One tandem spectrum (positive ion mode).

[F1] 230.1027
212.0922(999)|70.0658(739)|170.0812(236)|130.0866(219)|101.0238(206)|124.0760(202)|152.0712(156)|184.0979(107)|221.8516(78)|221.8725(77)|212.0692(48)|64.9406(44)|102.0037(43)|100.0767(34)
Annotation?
Ion C10H16NO5+, likely [M+H]+ of C10H15NO5; structure open. Estimated probability 0.98. Elutes at 3.6 min.
Chance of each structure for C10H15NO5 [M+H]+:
  4-(2-methoxycarbonylpyrrolidin-1-yl)-4-oxobutanoic acid, COC(=O)C1CCCN1C(=O)CCC(=O)O (in silico) 12%
  something else 88%
Fragment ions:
  212.0922: C10H14NO4+
  184.0979: C9H14NO3+
  170.0812: C8H12NO3+
  152.0712: C8H10NO2+
  130.0866: C6H12NO2+
  124.0760: C7H10NO+
  101.0238: C4H5O3+
  70.0658: C4H8N+

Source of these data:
Organism: Escherichia coli
Instrument: Q Exactive HF
Extract: 80% methanol
Treatment: CutA protein flow injection
Genotype: cutA knockout
Data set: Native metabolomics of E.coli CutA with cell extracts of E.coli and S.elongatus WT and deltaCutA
